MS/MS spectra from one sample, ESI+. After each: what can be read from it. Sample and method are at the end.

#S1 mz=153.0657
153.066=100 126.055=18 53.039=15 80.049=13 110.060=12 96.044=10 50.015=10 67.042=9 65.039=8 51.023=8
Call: Peaks explained: 126.055 C6H8NO2+, 80.049 C5H6N+, 53.039 C4H5+. [M+H]+ of C7H8N2O2: N1-Methyl-2-pyridone-5-carboxamide, Cn1cc(C(N)=O)ccc1=O. Observed at 132 s.
Possible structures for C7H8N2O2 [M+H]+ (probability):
N1-Methyl-2-pyridone-5-carboxamide, Cn1cc(C(N)=O)ccc1=O 91%
other 9%

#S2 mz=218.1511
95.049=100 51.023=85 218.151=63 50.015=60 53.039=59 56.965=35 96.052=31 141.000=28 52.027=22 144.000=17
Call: The ion is C12H21NNaO+. Another ion of the same compound would help confirm this. Observed at 133 s.

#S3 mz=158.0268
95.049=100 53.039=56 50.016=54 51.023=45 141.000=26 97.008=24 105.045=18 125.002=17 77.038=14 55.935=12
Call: Assigned ions: 95.049 C6H7O+, 53.039 C4H5+, 51.023 C4H3+. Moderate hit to Benzenesulfonamide, N=S(=O)(O)c1ccccc1; C6H7NO2S as [M+H]+. The formula is firmer than the structure. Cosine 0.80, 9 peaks. Observed at 160 s.

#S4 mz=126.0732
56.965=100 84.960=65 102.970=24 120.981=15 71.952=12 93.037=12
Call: Unknown. Observed at 170 s.

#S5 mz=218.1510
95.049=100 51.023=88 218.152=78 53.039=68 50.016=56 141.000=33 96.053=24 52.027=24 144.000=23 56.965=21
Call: The ion is C12H21NNaO+. Another ion of the same compound would help confirm this. Observed at 179 s.

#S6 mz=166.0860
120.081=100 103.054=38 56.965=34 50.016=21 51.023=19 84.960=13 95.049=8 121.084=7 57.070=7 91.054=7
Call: Assigned ions: 120.081 C8H10N+, 103.054 C8H7+, 51.023 C4H3+. [M+H]+ of C9H11NO2: Phenylalanine, NC(Cc1ccccc1)C(=O)O. Observed at 181 s.
Possible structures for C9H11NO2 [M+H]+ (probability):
Phenylalanine, NC(Cc1ccccc1)C(=O)O 92%
other 8%

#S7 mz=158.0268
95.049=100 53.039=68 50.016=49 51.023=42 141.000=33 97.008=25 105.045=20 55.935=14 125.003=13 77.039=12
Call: Peaks explained: 95.049 C6H7O+, 53.039 C4H5+. Tentative: Benzenesulfonamide (C6H7NO2S, [M+H]+), N=S(=O)(O)c1ccccc1, or a close isomer. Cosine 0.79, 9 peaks. Observed at 183 s.

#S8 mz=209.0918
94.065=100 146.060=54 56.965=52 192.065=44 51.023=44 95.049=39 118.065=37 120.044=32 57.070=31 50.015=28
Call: Main product ions: 192.065 C10H10NO3+, 146.060 C9H8NO+, 118.065 C8H8N+, 95.049 C6H7O+, 94.065 C6H8N+, 51.023 C4H3+. [M+H]+ of C10H12N2O3: Kynurenine, Nc1ccccc1C(=O)CC(N)C(=O)O. Class: Organooxygen compounds. Observed at 185 s.
Possible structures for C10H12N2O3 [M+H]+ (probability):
Kynurenine, Nc1ccccc1C(=O)CC(N)C(=O)O 99%
other 1%

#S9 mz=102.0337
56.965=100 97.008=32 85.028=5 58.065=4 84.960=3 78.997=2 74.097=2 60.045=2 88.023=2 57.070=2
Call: No annotation. Observed at 200 s.

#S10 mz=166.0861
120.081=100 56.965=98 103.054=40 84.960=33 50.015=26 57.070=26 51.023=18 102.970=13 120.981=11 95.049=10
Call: Fragments: 120.081 C8H10N+, 103.054 C8H7+, 57.070 C4H9+. [M+H]+ of C9H11NO2: Phenylalanine, NC(Cc1ccccc1)C(=O)O. Observed at 204 s.
Possible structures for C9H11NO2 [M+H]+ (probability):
Phenylalanine, NC(Cc1ccccc1)C(=O)O 92%
other 8%

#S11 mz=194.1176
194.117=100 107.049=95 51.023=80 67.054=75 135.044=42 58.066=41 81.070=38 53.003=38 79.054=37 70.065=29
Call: Fragment formulas: 135.044 C8H7O2+, 107.049 C7H7O+, 81.070 C6H9+, 67.054 C5H7+, 58.066 C3H8N+, 51.023 C4H3+. The ion is C11H16NO2+. Observed at 210 s.

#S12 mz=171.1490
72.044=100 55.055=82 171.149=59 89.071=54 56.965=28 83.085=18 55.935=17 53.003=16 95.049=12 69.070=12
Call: Fragments: 89.071 C3H9N2O+, 83.085 C6H11+, 72.044 C3H6NO+, 69.070 C5H9+, 55.055 C4H7+, 53.003 C3HO+. Likely formula C9H18N2O ([M+H]+, ion C9H19N2O+). Observed at 215 s.
Possible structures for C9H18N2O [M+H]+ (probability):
3-Cyclohexyl-1,1-dimethylurea, CN(C)C(=O)NC1CCCCC1 31%
N,N,4,4,6-pentamethyl-5,6-dihydro-1,3-oxazin-2-amine, CC1CC(C)(C)N=C(N(C)C)O1 3%
other 66%

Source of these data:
Organism or sample type: Homo sapiens
MS platform: Q Exactive
Material: plasma
Clinical group: first episode psychosis
Title: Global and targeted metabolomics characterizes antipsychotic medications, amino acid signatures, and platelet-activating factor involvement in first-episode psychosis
